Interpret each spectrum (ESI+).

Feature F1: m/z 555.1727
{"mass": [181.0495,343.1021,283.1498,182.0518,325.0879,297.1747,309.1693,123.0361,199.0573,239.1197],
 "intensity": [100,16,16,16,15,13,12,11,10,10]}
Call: Ion formula C25H31O14+; adduct and structure open. Confidence 0.96. Observed at 2.8 min.
Peak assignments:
- 181.0495 = C9H9O4+
- 309.1693 = C17H25O5+
- 343.1021 = C15H19O9+

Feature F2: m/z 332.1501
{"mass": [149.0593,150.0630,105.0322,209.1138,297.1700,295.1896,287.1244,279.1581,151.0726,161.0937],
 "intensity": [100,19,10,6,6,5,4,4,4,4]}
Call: Ion formula C18H22NO5+; adduct and structure open. Confidence 0.93. Observed at 3.1 min.
Peak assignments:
- 105.0322 = C7H5O+
- 149.0593 = C9H9O2+

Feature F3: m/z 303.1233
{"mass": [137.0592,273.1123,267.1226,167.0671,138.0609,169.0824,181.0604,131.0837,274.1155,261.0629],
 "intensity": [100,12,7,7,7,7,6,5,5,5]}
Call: Ion formula C17H19O5+; adduct and structure open. Confidence 0.91. Observed at 2.1 min.
Peak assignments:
- 137.0592 = C8H9O2+
- 273.1123 = C16H17O4+

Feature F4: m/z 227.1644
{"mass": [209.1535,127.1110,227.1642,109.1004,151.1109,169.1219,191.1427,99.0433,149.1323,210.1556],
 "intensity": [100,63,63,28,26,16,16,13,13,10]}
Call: Ion formula C13H23O3+; adduct and structure open. Confidence 1.00. Observed at 2.9 min.
Peak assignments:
- 99.0433 = C5H7O2+
- 109.1004 = C8H13+
- 127.1110 = C8H15O+
- 149.1323 = C11H17+
- 151.1109 = C10H15O+
- 169.1219 = C10H17O2+
- 191.1427 = C13H19O+
- 209.1535 = C13H21O2+
- 227.1642 = precursor

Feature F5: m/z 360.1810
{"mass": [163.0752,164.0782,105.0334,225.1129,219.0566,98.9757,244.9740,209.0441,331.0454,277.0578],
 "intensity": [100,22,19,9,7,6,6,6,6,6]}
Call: Ion formula C20H26NO5+; adduct and structure open. Confidence 0.92. Observed at 0.8 min.
Peak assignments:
- 105.0334 = C7H5O+
- 163.0752 = C10H11O2+
- 209.0441 = C10H9O5+

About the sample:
Source: Homo sapiens
Mass spectrometer: maXis
Preparation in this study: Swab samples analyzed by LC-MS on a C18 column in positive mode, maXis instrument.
Material: skin swab, nose
Method: C18 column, positive mode, maXis
Title: Surferbiome London
